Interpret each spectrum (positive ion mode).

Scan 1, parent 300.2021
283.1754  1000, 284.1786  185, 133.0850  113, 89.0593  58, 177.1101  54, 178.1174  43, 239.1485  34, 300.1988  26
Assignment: C12H26O7, seen as [M+NH4]+; assigned to Hexaethylene glycol, OCCOCCOCCOCCOCCOCCO. Class: Organooxygen compounds. It comes off at 128 s.
Assigned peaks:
89.0593 C4H9O2+ (piece *CCOCCO)
133.0850 C6H13O3+ (piece *CCOCCOCCO)
283.1754 C12H27O7+ loss of NH3
300.1988 precursor
Possible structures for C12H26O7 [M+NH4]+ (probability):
Hexaethylene glycol, OCCOCCOCCOCCOCCOCCO, p=95%
other, p=5%

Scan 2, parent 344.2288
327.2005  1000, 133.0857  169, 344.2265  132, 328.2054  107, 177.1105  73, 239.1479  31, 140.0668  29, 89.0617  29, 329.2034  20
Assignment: C14H30O8, seen as [M+NH4]+; assigned to heptaethylene glycol, OCCOCCOCCOCCOCCOCCOCCO. Class: Organooxygen compounds. It comes off at 133 s.
Assigned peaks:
133.0857 C6H13O3+ (piece *CCOCCOCCO)
177.1105 C8H17O4+ (piece *CCOCCOCCOCCO)
327.2005 C14H31O8+ loss of NH3
344.2265 precursor
Possible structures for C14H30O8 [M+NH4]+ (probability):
heptaethylene glycol, OCCOCCOCCOCCOCCOCCOCCO, p=96%
other, p=4%

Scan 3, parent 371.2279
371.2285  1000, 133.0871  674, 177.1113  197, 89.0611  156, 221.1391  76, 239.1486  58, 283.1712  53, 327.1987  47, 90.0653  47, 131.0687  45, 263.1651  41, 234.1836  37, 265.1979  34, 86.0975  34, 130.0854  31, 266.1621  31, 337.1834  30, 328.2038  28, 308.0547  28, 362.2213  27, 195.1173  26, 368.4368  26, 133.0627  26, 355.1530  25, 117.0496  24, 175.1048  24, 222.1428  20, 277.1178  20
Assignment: The ion is C16H35O9+. Class: Organooxygen compounds. It comes off at 149 s.
Assigned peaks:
89.0611 C4H9O2+
131.0687 C6H11O3+
133.0871 C6H13O3+
177.1113 C8H17O4+
221.1391 C10H21O5+
239.1486 C10H23O6+
265.1979 C13H29O5+
327.1987 C14H31O8+ loss of C2H4O
337.1834 C15H29O8+ loss of CH6O
371.2285 precursor

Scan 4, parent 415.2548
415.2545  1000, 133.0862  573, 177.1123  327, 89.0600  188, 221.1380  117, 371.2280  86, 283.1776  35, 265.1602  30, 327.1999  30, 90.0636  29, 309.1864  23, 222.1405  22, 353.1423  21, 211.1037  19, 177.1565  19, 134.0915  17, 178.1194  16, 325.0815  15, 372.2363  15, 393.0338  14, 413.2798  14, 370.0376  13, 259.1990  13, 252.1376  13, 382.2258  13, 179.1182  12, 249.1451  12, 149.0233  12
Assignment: Putatively Nonaethylene glycol (C18H38O10, [M+H]+): OCCOCCOCCOCCOCCOCCOCCOCCOCCO. It comes off at 156 s.
Assigned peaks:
89.0600 C4H9O2+ (piece *CCOCCO)
133.0862 C6H13O3+ (piece *CCOCCOCCO)
177.1123 C8H17O4+ (piece *CCOCCOCCOCCO)
221.1380 C10H21O5+ (piece *CCOCCOCCOCCOCCO)
283.1776 C12H27O7+ (piece *OCCOCCOCCOCCOCCOCCO)
327.1999 C14H31O8+ (piece *OCCOCCOCCOCCOCCOCCOCCO)
371.2280 C16H35O9+ loss of C2H4O
415.2545 precursor

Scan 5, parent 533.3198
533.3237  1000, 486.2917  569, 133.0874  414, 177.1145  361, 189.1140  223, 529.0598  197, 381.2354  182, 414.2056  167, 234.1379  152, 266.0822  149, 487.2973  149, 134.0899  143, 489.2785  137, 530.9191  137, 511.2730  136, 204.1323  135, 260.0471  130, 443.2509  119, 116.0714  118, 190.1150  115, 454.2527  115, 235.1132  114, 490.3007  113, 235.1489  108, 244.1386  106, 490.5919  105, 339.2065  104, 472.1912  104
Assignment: No annotation. It comes off at 159 s.

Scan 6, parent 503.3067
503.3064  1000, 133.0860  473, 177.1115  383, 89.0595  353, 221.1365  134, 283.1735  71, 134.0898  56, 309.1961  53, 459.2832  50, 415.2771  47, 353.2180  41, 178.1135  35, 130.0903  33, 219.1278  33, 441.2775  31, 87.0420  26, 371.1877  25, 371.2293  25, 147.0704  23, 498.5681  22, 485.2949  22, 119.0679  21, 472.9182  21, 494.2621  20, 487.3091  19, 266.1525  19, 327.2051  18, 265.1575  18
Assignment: C22H46O12, [M+H]+: undecaethylene glycol or an isomer (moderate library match). OCCOCCOCCOCCOCCOCCOCCOCCOCCOCCOCCO. Belongs to Organic oxygen compounds > Organooxygen compounds. It comes off at 166 s.
Assigned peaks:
89.0595 C4H9O2+
133.0860 C6H13O3+
177.1115 C8H17O4+
221.1365 C10H21O5+
283.1735 C12H27O7+
459.2832 C20H43O11+ loss of C2H4O
503.3064 precursor

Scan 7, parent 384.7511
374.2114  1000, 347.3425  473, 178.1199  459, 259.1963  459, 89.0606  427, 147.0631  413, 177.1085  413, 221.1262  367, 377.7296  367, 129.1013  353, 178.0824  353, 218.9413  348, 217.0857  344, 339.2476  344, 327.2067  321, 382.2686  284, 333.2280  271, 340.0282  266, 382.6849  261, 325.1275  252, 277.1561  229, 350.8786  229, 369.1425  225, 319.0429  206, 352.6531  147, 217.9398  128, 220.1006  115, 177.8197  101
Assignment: Unknown. It comes off at 189 s.

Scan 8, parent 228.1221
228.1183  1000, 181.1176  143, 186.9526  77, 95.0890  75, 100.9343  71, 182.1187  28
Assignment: No annotation. It comes off at 192 s.

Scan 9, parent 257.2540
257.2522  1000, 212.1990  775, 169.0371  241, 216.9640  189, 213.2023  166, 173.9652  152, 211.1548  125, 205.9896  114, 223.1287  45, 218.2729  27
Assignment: No confident match or formula. It comes off at 243 s.

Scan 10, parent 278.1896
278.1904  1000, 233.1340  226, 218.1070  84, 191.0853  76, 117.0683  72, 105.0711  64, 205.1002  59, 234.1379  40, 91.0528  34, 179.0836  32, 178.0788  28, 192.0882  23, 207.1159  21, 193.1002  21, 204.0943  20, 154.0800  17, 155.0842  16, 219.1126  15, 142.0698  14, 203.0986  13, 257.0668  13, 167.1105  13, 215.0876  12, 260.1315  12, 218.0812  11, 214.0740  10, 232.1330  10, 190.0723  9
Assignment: Formula C20H23N, ion [M+H]+. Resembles Amitriptyline (CN(C)CCC=C1c2ccccc2CCc2ccccc21) but not peak for peak; possibly an isomer. Compound class: Dibenzocycloheptenes. It comes off at 243 s.
Assigned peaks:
91.0528 C7H7+
105.0711 C8H9+
117.0683 C9H9+
155.0842 C12H11+
179.0836 C14H11+ loss of C6H13N
191.0853 C15H11+ loss of C5H13N
193.1002 C15H13+ loss of C5H11N
205.1002 C16H13+ loss of C4H11N
207.1159 C16H15+ loss of C4H9N
233.1340 C18H17+ loss of C2H7N
278.1904 precursor

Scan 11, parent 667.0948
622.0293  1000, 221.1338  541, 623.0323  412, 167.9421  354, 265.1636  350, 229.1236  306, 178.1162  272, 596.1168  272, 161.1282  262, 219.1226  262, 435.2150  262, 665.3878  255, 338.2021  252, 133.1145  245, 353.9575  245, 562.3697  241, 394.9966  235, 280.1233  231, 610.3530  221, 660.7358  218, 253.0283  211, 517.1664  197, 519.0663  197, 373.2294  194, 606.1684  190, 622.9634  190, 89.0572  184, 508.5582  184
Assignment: No annotation. It comes off at 267 s.

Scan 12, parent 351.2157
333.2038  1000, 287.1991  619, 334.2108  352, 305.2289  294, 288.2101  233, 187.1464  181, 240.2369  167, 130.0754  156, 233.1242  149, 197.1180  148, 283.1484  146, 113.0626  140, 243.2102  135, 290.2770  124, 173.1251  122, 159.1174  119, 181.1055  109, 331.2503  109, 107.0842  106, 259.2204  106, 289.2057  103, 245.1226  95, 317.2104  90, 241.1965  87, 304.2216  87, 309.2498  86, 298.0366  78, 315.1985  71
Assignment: The ion is C20H31O5+. It comes off at 279 s.
Assigned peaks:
107.0842 C8H11+
159.1174 C12H15+
181.1055 C7H17O5+
187.1464 C14H19+
197.1180 C11H17O3+
241.1965 C18H25+
243.2102 C18H27+
287.1991 C19H27O2+ loss of CH2O2 + H2O
315.1985 C20H27O3+ loss of 2 H2O
333.2038 C20H29O4+ loss of H2O

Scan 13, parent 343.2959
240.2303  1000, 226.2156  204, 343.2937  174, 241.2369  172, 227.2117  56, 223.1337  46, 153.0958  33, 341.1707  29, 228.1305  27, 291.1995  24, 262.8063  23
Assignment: The ion is C19H39N2O3+. It comes off at 281 s.
Assigned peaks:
226.2156 C14H28NO+
227.2117 C13H27N2O+
240.2303 C15H30NO+
343.2937 precursor

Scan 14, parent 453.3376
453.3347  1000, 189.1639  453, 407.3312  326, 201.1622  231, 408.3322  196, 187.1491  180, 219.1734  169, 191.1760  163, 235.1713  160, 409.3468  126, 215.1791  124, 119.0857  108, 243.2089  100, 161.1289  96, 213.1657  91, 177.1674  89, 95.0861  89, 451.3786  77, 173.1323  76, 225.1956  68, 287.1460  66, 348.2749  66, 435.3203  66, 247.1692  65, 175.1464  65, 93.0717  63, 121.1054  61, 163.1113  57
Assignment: The ion is C30H45O3+. It comes off at 300 s.
Assigned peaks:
93.0717 C7H9+
95.0861 C7H11+
119.0857 C9H11+
163.1113 C11H15O+
173.1323 C13H17+
175.1464 C13H19+
187.1491 C14H19+
189.1639 C14H21+
201.1622 C15H21+
213.1657 C16H21+
215.1791 C16H23+
219.1734 C15H23O+
235.1713 C15H23O2+
243.2089 C18H27+
247.1692 C16H23O2+
407.3312 C29H43O+ loss of CH2O2
409.3468 C29H45O+ loss of CO2
435.3203 C30H43O2+ loss of H2O
453.3347 precursor
Possible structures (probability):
euscaphic acid, CC1CCC2(C(=O)O)CCC3(C)C(=CCC4C5(C)CC(O)C(O)C(C)(C)C5CCC43C)C2C1(C)O as [M+H-2H2O]+, p=25%
Sculponeatic acid, CC1(C)C=C(CO)C2(C)C1CCC1(C)C2CC=C2C3C(O)C(C)(C)CCC3(C(=O)O)CCC21C as [M+H-H2O]+, p=5%
other, p=70%

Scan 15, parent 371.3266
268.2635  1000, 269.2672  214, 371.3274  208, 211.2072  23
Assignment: The ion is C21H43N2O3+. It comes off at 316 s.
Assigned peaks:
268.2635 C17H34NO+
371.3274 precursor

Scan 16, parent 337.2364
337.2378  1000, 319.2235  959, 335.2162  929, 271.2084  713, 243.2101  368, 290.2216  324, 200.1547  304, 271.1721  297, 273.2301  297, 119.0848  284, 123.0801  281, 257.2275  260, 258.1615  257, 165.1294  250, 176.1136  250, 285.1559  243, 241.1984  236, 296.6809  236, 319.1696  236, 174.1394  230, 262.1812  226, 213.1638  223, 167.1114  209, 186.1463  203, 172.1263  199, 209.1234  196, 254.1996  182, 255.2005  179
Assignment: The ion is C20H33O4+. It comes off at 318 s.
Assigned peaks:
119.0848 C9H11+
123.0801 C8H11O+
243.2101 C18H27+ loss of C2H6O4
257.2275 C19H29+ loss of CH4O4
271.1721 C18H23O2+ loss of C2H10O2
271.2084 C19H27O+ loss of CH6O3
319.2235 C20H31O3+ loss of H2O
337.2378 precursor

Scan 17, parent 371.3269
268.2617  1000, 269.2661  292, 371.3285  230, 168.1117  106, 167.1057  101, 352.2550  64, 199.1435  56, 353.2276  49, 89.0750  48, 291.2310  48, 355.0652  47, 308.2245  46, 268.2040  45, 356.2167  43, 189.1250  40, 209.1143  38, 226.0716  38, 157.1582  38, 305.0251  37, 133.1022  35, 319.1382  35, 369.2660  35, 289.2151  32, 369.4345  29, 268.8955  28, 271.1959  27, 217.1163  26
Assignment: The ion is C21H43N2O3+. It comes off at 318 s.
Assigned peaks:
167.1057 C10H15O2+
199.1435 C10H19N2O2+
268.2617 C17H34NO+
371.3285 precursor

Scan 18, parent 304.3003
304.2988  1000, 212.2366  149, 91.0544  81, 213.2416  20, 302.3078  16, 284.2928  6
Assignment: Benzododecinium, CCCCCCCCCCCC[N+](C)(C)Cc1ccccc1 or a close isomer (C21H38N, [M]+). Class: Benzene and substituted derivatives. It comes off at 338 s.
Assigned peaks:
91.0544 C7H7+
212.2366 C14H30N+ loss of C7H8
304.2988 precursor
Possible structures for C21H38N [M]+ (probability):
Benzododecinium, CCCCCCCCCCCC[N+](C)(C)Cc1ccccc1, p=96%
other, p=4%

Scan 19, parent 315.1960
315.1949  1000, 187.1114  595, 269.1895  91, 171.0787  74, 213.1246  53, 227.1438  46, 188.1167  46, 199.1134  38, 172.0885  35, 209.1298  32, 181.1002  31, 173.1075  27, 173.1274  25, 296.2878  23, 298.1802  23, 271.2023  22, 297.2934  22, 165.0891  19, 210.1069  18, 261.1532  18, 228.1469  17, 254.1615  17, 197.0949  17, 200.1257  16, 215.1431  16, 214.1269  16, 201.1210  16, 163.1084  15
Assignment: Tentative: 1,4a-dimethyl-9-oxo-7-propan-2-yl-3,4,10,10a-tetrahydro-2H-phenanthrene-1-carboxylic acid (C20H26O3, [M+H]+), CC(C)c1ccc2c(c1)C(=O)CC1C(C)(C(=O)O)CCCC21C, or a close isomer. It comes off at 343 s.
Assigned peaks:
171.0787 C12H11O+
187.1114 C13H15O+
199.1134 C14H15O+
209.1298 C16H17+
213.1246 C15H17O+
215.1431 C15H19O+
227.1438 C16H19O+ loss of C4H8O2
269.1895 C19H25O+ loss of CH2O2
271.2023 C19H27O+ loss of CO2
315.1949 precursor

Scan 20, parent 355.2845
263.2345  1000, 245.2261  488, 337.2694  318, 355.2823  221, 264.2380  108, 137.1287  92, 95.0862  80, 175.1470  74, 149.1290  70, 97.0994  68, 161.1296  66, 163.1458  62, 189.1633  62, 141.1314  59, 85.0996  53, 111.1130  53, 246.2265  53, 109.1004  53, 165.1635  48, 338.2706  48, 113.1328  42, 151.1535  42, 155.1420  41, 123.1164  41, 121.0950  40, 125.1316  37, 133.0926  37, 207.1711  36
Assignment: The ion is C21H39O4+. Class: Fatty Acyls. It comes off at 344 s.
Assigned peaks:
85.0996 C6H13+
95.0862 C7H11+
97.0994 C7H13+
109.1004 C8H13+
113.1328 C8H17+
123.1164 C9H15+
155.1420 C10H19O+
165.1635 C12H21+
175.1470 C13H19+
189.1633 C14H21+
245.2261 C18H29+
263.2345 C18H31O+ loss of C3H8O3
337.2694 C21H37O3+ loss of H2O
355.2823 precursor

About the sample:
Source: Homo sapiens
Acquired on: maXis
Preparation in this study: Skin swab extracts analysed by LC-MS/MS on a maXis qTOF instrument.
Sample metadata: material: skin swab extract
Study: skin swabs
